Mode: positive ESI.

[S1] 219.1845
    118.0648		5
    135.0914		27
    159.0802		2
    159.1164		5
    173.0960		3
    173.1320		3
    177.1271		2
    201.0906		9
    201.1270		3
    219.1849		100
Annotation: Ion C14H23N2+, likely [M+H]+ of C14H22N2; structure open. Confidence 0.94. RT = 13.6 min.
Peak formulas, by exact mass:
  219.1849 C14H23N2+ precursor
  173.1320 C13H17+
  159.1164 C12H15+
  135.0914 C8H11N2+
  118.0648 C8H8N+

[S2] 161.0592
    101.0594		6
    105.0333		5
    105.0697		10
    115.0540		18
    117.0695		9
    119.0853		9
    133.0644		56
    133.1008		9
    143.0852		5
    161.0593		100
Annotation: Composition C10H9O2+; not identified further. Confidence 1.00. RT = 14.0 min.
Peak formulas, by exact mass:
  161.0593 C10H9O2+ precursor
  133.0644 C9H9O+
  117.0695 C9H9+
  115.0540 C9H7+
  105.0697 C8H9+
  105.0333 C7H5O+

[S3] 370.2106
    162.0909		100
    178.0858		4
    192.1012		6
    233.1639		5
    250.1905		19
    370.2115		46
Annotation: Composition C21H28N3O3+; not identified further. Confidence 0.90. RT = 14.0 min.
Peak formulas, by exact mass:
  370.2115 C21H28N3O3+ precursor
  250.1905 C14H24N3O+
  233.1639 C14H21N2O+
  192.1012 C11H14NO2+
  178.0858 C10H12NO2+
  162.0909 C10H12NO+

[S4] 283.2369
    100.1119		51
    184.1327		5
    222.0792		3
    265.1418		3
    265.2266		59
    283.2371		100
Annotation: Composition C16H31N2O2+; not identified further. Confidence 0.99. RT = 14.3 min.
Peak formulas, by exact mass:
  283.2371 C16H31N2O2+ precursor
  265.2266 C16H29N2O+
  184.1327 C10H18NO2+
  100.1119 C6H14N+

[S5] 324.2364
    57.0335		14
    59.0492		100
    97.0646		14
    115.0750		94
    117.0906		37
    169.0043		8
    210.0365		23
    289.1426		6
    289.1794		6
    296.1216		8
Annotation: Ion C15H34NO6+, likely [M+NH4]+ of C15H30O6; structure open. Confidence 0.96. RT = 14.6 min.
Peak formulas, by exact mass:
  117.0906 C6H13O2+
  115.0750 C6H11O2+
  97.0646 C6H9O+
  59.0492 C3H7O+
  57.0335 C3H5O+

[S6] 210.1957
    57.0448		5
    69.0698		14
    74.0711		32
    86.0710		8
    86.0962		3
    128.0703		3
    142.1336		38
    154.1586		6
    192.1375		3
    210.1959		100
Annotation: Ion C12H24N3+, likely [M+H]+ of C12H23N3; structure open. Likely class: Organonitrogen compounds. Confidence 0.96. RT = 14.7 min.
Peak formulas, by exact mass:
  210.1959 C12H24N3+ precursor
  154.1586 C10H20N+
  142.1336 C7H16N3+
  86.0962 C5H12N+
  86.0710 C3H8N3+
  69.0698 C5H9+
  57.0448 C2H5N2+
Possible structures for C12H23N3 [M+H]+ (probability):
  0.13 CC(C)=CCNC(=N)N(C)CC=C(C)C (in silico)
  0.87 not listed

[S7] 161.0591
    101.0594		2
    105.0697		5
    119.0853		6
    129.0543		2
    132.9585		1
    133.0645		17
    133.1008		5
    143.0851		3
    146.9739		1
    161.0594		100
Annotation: Composition C10H9O2+; not identified further. Confidence 1.00. RT = 14.7 min.
Peak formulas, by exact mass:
  161.0594 C10H9O2+ precursor
  133.0645 C9H9O+
  105.0697 C8H9+

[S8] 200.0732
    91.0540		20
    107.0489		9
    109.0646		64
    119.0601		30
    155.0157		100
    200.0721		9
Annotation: Composition C9H14NO2S+; not identified further. Likely class: Benzene and substituted derivatives. Confidence 1.00. RT = 15.0 min.
Peak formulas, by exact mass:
  200.0721 C9H14NO2S+ precursor
  155.0157 C7H7O2S+
  109.0646 C7H9O+
  107.0489 C7H7O+
  91.0540 C7H7+

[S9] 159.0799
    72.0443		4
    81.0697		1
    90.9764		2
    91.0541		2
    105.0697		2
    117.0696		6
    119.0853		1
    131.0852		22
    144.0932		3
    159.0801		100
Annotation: Composition C11H11O+; not identified further. Confidence 0.99. RT = 15.4 min.
Peak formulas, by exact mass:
  159.0801 C11H11O+ precursor
  131.0852 C10H11+
  117.0696 C9H9+
  105.0697 C8H9+
  91.0541 C7H7+

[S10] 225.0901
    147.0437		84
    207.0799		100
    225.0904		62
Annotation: Ion C15H13O2+, likely [M+H]+ of C15H12O2; structure open. Confidence 0.97. RT = 15.6 min.
Peak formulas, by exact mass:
  225.0904 C15H13O2+ precursor
  207.0799 C15H11O+
  147.0437 C9H7O2+

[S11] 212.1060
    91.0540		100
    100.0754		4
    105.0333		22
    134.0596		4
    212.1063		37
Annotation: Composition C14H14NO+; not identified further. Likely class: Benzene and substituted derivatives. Confidence 1.00. RT = 15.8 min.
Peak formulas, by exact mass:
  212.1063 C14H14NO+ precursor
  134.0596 C8H8NO+
  105.0333 C7H5O+
  91.0540 C7H7+

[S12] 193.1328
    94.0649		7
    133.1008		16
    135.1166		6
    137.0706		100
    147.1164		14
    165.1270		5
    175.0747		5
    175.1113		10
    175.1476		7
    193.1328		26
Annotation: Ion C11H17N2O+, likely [M+H]+ of C11H16N2O; structure open. Likely class: Benzene and substituted derivatives. Confidence 0.96. RT = 16.0 min.
Peak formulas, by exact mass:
  193.1328 C11H17N2O+ precursor
  137.0706 C7H9N2O+
  135.1166 C10H15+
  133.1008 C10H13+
  94.0649 C6H8N+

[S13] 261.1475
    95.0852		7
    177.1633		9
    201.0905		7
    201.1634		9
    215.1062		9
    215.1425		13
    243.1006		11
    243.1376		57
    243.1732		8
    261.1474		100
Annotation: Composition C16H21O3+; not identified further. Confidence 0.99. RT = 16.2 min.
Peak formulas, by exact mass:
  261.1474 C16H21O3+ precursor
  243.1376 C16H19O2+
  215.1425 C15H19O+
  215.1062 C14H15O2+
  201.0905 C13H13O2+
  177.1633 C13H21+
  95.0852 C7H11+

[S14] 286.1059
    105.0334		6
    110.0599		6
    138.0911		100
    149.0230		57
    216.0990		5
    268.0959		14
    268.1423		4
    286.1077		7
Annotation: Ion C16H16NO4+, likely [M+H]+ of C16H15NO4; structure open. Likely class: Benzene and substituted derivatives. Confidence 0.97. RT = 16.3 min.
Peak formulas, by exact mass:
  286.1077 C16H16NO4+ precursor
  268.0959 C16H14NO3+
  149.0230 C8H5O3+
  138.0911 C8H12NO+
  110.0599 C6H8NO+
  105.0334 C7H5O+

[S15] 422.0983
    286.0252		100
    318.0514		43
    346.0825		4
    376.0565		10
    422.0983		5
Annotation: Level 2: O-Des[2-aminoethyl]-O-carboxymethyl dehydroamlodipine | C20H20ClNO7 | [M+H]+ | CCOC(=O)c1c(COCC(=O)O)nc(C)c(C(=O)OC)c1-c1ccccc1Cl. RT = 16.6 min.
Peak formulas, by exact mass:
  422.0983 C20H21ClNO7+ precursor
  376.0565 C18H15ClNO6+
  346.0825 C18H17ClNO4+ from *Cc1nc(C)c(C(=O)OC)c(-c2ccccc2Cl)c1C(=O)OCC
  318.0514 C16H13ClNO4+
  286.0252 C15H9ClNO3+

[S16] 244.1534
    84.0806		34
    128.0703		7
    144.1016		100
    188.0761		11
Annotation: [M+H]+, C12H21NO4, CCC(C)OC(=O)N1CCCCC1CC(=O)O, Icaridin acid [level 2]. RT = 16.7 min.
Peak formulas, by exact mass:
  144.1016 C7H14NO2+ from *N1CCCCC1CC(=O)O
  128.0703 C6H10NO2+
  84.0806 C5H10N+ tetrahydropyridinium (piperidine type)

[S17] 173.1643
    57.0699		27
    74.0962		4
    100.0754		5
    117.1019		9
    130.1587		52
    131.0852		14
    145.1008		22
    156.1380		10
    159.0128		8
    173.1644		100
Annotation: Ion C9H21N2O+, likely [M+H]+ of C9H20N2O; structure open. Likely class: Organic carbonic acids and derivatives. Confidence 0.99. RT = 16.7 min.
Peak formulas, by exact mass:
  173.1644 C9H21N2O+ precursor
  156.1380 C9H18NO+
  130.1587 C8H20N+
  117.1019 C5H13N2O+
  100.0754 C5H10NO+
  74.0962 C4H12N+
  57.0699 C4H9+
Possible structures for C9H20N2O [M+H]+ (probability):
  0.21 1,1-dibutylurea, CCCCN(CCCC)C(N)=O
  0.79 not listed

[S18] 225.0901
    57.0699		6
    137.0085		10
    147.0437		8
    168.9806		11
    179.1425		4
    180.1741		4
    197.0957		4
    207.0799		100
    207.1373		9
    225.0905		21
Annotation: Ion C15H13O2+, likely [M+H]+ of C15H12O2; structure open. Confidence 0.93. RT = 16.7 min.
Peak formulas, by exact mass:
  225.0905 C15H13O2+ precursor
  207.0799 C15H11O+
  197.0957 C14H13O+
  147.0437 C9H7O2+

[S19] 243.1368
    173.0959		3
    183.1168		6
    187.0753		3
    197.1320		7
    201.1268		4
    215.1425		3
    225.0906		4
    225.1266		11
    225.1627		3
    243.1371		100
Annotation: Composition C16H19O2+; not identified further. Confidence 1.00. RT = 16.8 min.
Peak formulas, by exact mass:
  243.1371 C16H19O2+ precursor
  225.1266 C16H17O+
  215.1425 C15H19O+
  201.1268 C14H17O+
  197.1320 C15H17+
  187.0753 C12H11O2+
  183.1168 C14H15+
  173.0959 C12H13O+

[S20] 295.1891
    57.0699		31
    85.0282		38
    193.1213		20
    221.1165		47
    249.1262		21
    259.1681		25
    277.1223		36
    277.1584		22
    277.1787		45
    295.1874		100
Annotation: Not annotated. RT = 17.4 min

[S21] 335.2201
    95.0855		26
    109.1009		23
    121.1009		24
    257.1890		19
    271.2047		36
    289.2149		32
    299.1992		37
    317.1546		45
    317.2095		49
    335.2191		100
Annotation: Composition C20H31O4+; not identified further. Confidence 0.99. RT = 17.8 min.
Peak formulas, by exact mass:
  335.2191 C20H31O4+ precursor
  317.2095 C20H29O3+
  299.1992 C20H27O2+
  289.2149 C19H29O2+
  271.2047 C19H27O+
  257.1890 C18H25O+
  121.1009 C9H13+
  109.1009 C8H13+
  95.0855 C7H11+

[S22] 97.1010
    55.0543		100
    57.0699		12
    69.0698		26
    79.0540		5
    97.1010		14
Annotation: Tentative composition C7H13+. Possibly formed in the source. Confidence 0.84. RT = 17.9 min.
Peak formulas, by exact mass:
  97.1010 C7H13+ precursor
  69.0698 C5H9+
  57.0699 C4H9+
  55.0543 C4H7+

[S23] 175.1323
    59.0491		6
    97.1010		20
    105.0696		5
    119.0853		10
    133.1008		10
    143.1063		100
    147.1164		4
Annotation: Ion C9H19O3+, likely [M+H]+ of C9H18O3; structure open. Confidence 0.98. RT = 17.9 min.
Peak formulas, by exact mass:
  143.1063 C8H15O2+
  105.0696 C8H9+
  97.1010 C7H13+
  59.0491 C3H7O+

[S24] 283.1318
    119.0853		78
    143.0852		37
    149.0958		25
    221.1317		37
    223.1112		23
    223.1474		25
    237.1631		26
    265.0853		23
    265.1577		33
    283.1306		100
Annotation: Composition C18H19O3+; not identified further. Confidence 0.96. RT = 18.0 min.
Peak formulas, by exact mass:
  283.1306 C18H19O3+ precursor
  223.1112 C16H15O+
  221.1317 C17H17+
  149.0958 C10H13O+
  143.0852 C11H11+
  119.0853 C9H11+

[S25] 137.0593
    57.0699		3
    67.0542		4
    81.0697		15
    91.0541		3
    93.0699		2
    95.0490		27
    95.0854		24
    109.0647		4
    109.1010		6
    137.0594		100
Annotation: Composition C8H9O2+; not identified further. Confidence 1.00. RT = 18.1 min.
Peak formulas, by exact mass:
  137.0594 C8H9O2+ precursor
  109.0647 C7H9O+
  95.0490 C6H7O+
  93.0699 C7H9+
  91.0541 C7H7+
  81.0697 C6H9+
  67.0542 C5H7+

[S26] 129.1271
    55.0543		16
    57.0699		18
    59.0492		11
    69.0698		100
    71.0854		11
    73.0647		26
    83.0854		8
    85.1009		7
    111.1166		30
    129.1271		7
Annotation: Composition C8H17O+; not identified further. Confidence 1.00. RT = 18.2 min.
Peak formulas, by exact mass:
  129.1271 C8H17O+ precursor
  111.1166 C8H15+
  85.1009 C6H13+
  83.0854 C6H11+
  73.0647 C4H9O+
  71.0854 C5H11+
  69.0698 C5H9+
  59.0492 C3H7O+
  57.0699 C4H9+
  55.0543 C4H7+

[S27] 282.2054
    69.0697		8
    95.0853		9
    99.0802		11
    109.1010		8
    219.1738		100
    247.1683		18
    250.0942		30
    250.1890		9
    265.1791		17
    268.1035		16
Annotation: Composition C16H28NO3+; not identified further. Confidence 0.98. RT = 18.2 min.
Peak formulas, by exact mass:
  265.1791 C16H25O3+
  247.1683 C16H23O2+
  219.1738 C15H23O+
  109.1010 C8H13+
  99.0802 C6H11O+
  95.0853 C7H11+
  69.0697 C5H9+

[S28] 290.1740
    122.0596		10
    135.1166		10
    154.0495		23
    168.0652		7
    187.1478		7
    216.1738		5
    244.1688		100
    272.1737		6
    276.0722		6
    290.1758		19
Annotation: Composition C17H24NO3+; not identified further. Confidence 1.00. RT = 18.2 min.
Peak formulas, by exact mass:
  290.1758 C17H24NO3+ precursor
  244.1688 C16H22NO+
  216.1738 C15H22N+
  187.1478 C14H19+
  168.0652 C8H10NO3+
  154.0495 C7H8NO3+
  135.1166 C10H15+
  122.0596 C7H8NO+

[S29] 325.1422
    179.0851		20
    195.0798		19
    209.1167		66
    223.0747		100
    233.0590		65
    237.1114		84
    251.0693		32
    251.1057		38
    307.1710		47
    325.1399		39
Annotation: Composition C20H21O4+; not identified further. Confidence 0.97. RT = 18.3 min.
Peak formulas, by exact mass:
  325.1399 C20H21O4+ precursor
  251.1057 C17H15O2+
  251.0693 C16H11O3+
  237.1114 C13H17O4+
  223.0747 C15H11O2+
  209.1167 C12H17O3+
  195.0798 C14H11O+
  179.0851 C14H11+

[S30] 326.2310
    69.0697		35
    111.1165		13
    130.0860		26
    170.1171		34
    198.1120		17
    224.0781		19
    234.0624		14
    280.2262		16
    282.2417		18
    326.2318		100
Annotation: Composition C18H32NO4+; not identified further. Confidence 0.98. RT = 18.3 min.
Peak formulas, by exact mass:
  326.2318 C18H32NO4+ precursor
  282.2417 C17H32NO2+
  280.2262 C17H30NO2+
  198.1120 C10H16NO3+
  170.1171 C9H16NO2+
  130.0860 C6H12NO2+
  111.1165 C8H15+
  69.0697 C5H9+

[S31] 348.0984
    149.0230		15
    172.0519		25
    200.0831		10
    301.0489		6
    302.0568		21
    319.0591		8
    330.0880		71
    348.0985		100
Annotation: Ion C18H19ClNO4+, likely [M+H]+ of C18H18ClNO4; structure open. Likely class: Benzene and substituted derivatives. Confidence 0.98. RT = 18.5 min.
Peak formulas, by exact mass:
  348.0985 C18H19ClNO4+ precursor
  330.0880 C18H17ClNO3+
  319.0591 C16H14ClNO4+•
  302.0568 C16H13ClNO3+
  200.0831 C10H15ClNO+
  172.0519 C8H11ClNO+
  149.0230 C8H5O3+
Possible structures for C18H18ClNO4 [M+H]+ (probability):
  0.19 CCN(CC)c1ccc(C(=O)c2ccccc2C(=O)O)c(O)c1Cl (in silico)
  0.04 CCN(CC)c1cc(O)c(C(=O)c2ccccc2C(=O)O)cc1Cl (in silico)
  0.77 not listed

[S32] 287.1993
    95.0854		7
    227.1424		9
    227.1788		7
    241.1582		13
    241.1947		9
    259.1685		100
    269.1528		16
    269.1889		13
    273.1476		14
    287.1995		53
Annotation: Composition C19H27O2+; not identified further. Confidence 1.00. RT = 18.9 min.
Peak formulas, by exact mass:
  287.1995 C19H27O2+ precursor
  269.1889 C19H25O+
  259.1685 C17H23O2+
  241.1947 C18H25+
  241.1582 C17H21O+
  227.1788 C17H23+
  227.1424 C16H19O+
  95.0854 C7H11+

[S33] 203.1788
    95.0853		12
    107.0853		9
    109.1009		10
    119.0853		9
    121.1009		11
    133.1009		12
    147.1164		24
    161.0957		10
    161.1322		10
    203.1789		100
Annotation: Composition C15H23+; not identified further. Confidence 1.00. RT = 19.0 min.
Peak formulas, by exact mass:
  203.1789 C15H23+ precursor
  161.1322 C12H17+
  147.1164 C11H15+
  133.1009 C10H13+
  121.1009 C9H13+
  119.0853 C9H11+
  109.1009 C8H13+
  107.0853 C8H11+
  95.0853 C7H11+

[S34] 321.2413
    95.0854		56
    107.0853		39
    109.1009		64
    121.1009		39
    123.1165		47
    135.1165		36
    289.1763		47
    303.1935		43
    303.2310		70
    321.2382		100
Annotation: Composition C20H33O3+; not identified further. Confidence 1.00. RT = 19.2 min.
Peak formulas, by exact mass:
  321.2382 C20H33O3+ precursor
  303.2310 C20H31O2+
  135.1165 C10H15+
  123.1165 C9H15+
  121.1009 C9H13+
  109.1009 C8H13+
  107.0853 C8H11+
  95.0854 C7H11+

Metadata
Acquired on: Q Exactive HF
Preparation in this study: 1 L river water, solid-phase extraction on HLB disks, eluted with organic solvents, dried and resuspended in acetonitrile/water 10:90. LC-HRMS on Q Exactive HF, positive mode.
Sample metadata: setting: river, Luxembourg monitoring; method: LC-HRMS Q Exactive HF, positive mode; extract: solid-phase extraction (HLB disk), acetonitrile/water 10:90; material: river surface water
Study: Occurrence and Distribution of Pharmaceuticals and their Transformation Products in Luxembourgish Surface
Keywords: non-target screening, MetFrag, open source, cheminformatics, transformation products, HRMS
